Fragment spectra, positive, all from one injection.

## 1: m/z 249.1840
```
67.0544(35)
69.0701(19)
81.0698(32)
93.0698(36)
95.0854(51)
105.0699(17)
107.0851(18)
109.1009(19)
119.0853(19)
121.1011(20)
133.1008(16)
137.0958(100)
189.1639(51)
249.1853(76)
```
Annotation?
The ion is C16H25O2+. Estimated probability 1.00. Retention time: 391 s.
Annotated peaks: 67.0544 = C5H7+ | 69.0701 = C5H9+ | 81.0698 = C6H9+ | 93.0698 = C7H9+ | 95.0854 = C7H11+ | 105.0699 = C8H9+ | 107.0851 = C8H11+ | 109.1009 = C8H13+ | 119.0853 = C9H11+ | 121.1011 = C9H13+ | 133.1008 = C10H13+ | 137.0958 = C9H13O+ | 189.1639 = C14H21+ | 249.1853 = C16H25O2+ precursor

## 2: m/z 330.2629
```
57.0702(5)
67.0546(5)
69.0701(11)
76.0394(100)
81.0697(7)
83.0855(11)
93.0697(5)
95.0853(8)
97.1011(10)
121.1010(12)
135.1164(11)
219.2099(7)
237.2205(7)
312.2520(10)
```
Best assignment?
Neutral formula C18H35NO4 ([M+H]+); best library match 3-hydroxyhexadecanoyl glycine, SMILES OC(CCCCCCCCCCCCC)CC(=O)NCC(=O)O. Chain isomers are possible. Belongs to Carboxylic acids and derivatives. Retention time: 391 s.
Annotated peaks: 57.0702 = C4H9+ | 67.0546 = C5H7+ | 69.0701 = C5H9+ | 76.0394 = C2H6NO2+ | 81.0697 = C6H9+ | 83.0855 = C6H11+ | 93.0697 = C7H9+ | 95.0853 = C7H11+ | 97.1011 = C7H13+ | 121.1010 = C9H13+ | 135.1164 = C10H15+ | 219.2099 = C16H27+ | 237.2205 = C16H29O+ | 312.2520 = C18H34NO3+

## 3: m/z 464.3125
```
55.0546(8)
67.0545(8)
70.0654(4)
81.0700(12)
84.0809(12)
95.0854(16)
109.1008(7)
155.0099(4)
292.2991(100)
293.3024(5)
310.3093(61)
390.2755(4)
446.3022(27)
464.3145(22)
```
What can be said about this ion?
Likely formula C23H46NO6P ([M+H]+, ion C23H47NO6P+). Class: Glycerophospholipids. Estimated probability 0.97. Retention time: 391 s.
Annotated peaks: 55.0546 = C4H7+ | 67.0545 = C5H7+ | 81.0700 = C6H9+ | 84.0809 = C5H10N+ | 95.0854 = C7H11+ | 109.1008 = C8H13+ | 155.0099 = C3H8O5P+ | 292.2991 = C20H38N+ | 310.3093 = C20H40NO+ | 390.2755 = C20H41NO4P+ | 446.3022 = C23H45NO5P+ | 464.3145 = C23H47NO6P+ precursor
Possible structures for C23H46NO6P [M+H]+ (probability): CCCCCC=CCC=CCCCCCCCCNCCOP(=O)(O)OCC(O)CO (in silico) (0.13) | something else (0.87)

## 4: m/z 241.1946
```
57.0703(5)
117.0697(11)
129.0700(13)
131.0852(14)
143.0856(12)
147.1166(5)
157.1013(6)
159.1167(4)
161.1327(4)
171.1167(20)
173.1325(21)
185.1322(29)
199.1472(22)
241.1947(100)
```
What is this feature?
The ion is C18H25+. Estimated probability 0.99. Retention time: 393 s.
Annotated peaks: 57.0703 = C4H9+ | 117.0697 = C9H9+ | 129.0700 = C10H9+ | 131.0852 = C10H11+ | 143.0856 = C11H11+ | 147.1166 = C11H15+ | 157.1013 = C12H13+ | 159.1167 = C12H15+ | 161.1327 = C12H17+ | 171.1167 = C13H15+ | 173.1325 = C13H17+ | 185.1322 = C14H17+ | 199.1472 = C15H19+ | 241.1947 = C18H25+ precursor

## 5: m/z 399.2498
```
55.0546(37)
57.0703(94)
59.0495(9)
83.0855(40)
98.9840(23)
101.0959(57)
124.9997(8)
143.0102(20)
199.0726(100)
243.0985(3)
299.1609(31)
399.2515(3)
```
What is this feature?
Best structure, with high confidence: Tri(butoxyethyl)phosphate, CCCCOCCOP(=O)(OCCOCCCC)OCCOCCCC (C18H39O7P, [M+H]+). Class: Organic phosphoric acids and derivatives. Estimated probability 0.97. Retention time: 393 s.
Annotated peaks: 55.0546 = C4H7+ | 57.0703 = C4H9+ | 59.0495 = C3H7O+ | 83.0855 = C6H11+ | 98.9840 = H4O4P+ | 101.0959 = C6H13O+ | 124.9997 = C2H6O4P+ | 143.0102 = C2H8O5P+ | 199.0726 = C6H16O5P+ | 299.1609 = C12H28O6P+ | 399.2515 = C18H40O7P+ precursor
Possible structures for C18H39O7P [M+H]+ (probability): Tri(butoxyethyl)phosphate, CCCCOCCOP(=O)(OCCOCCCC)OCCOCCCC (0.97) | something else (0.03)

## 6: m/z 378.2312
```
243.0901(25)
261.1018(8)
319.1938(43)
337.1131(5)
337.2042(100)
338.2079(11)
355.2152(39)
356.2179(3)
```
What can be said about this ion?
No annotation. Retention time: 394 s.

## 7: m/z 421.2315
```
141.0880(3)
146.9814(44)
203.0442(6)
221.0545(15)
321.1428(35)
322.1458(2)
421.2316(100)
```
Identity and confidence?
Likely formula C18H39O7P ([M+Na]+, ion C18H39NaO7P+). Class: Organic phosphoric acids and derivatives. Estimated probability 1.00. Retention time: 394 s.
Annotated peaks: 141.0880 = C6H14NaO2+ | 146.9814 = C2H5NaO4P+ | 203.0442 = C6H13NaO4P+ | 221.0545 = C6H15NaO5P+ | 321.1428 = C12H27NaO6P+ | 421.2316 = C18H39NaO7P+ precursor
Possible structures for C18H39O7P [M+Na]+ (probability): Tri(butoxyethyl)phosphate, CCCCOCCOP(=O)(OCCOCCCC)OCCOCCCC (0.17) | something else (0.83)

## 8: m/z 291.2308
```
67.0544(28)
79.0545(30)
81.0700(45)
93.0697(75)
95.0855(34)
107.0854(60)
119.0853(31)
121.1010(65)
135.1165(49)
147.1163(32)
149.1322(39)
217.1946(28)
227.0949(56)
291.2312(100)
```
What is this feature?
The ion is C19H31O2+. Class: Fatty Acyls. Estimated probability 1.00. Retention time: 394 s.
Annotated peaks: 67.0544 = C5H7+ | 79.0545 = C6H7+ | 81.0700 = C6H9+ | 93.0697 = C7H9+ | 95.0855 = C7H11+ | 107.0854 = C8H11+ | 119.0853 = C9H11+ | 121.1010 = C9H13+ | 135.1165 = C10H15+ | 147.1163 = C11H15+ | 149.1322 = C11H17+ | 217.1946 = C16H25+ | 291.2312 = C19H31O2+ precursor

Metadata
Species: Mus musculus
Instrument: Q Exactive
Treatment: BBS (control)
Strain: C57BL/6N
Extract: methanol-water (1:1)
Time: necropsy
Latitude and longitude as deposited: 42.06 N, 87.67 W
Sleep: sleep deprivation
Material: stool
Method: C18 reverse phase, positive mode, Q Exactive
Dataset: ONR Primary - Stool
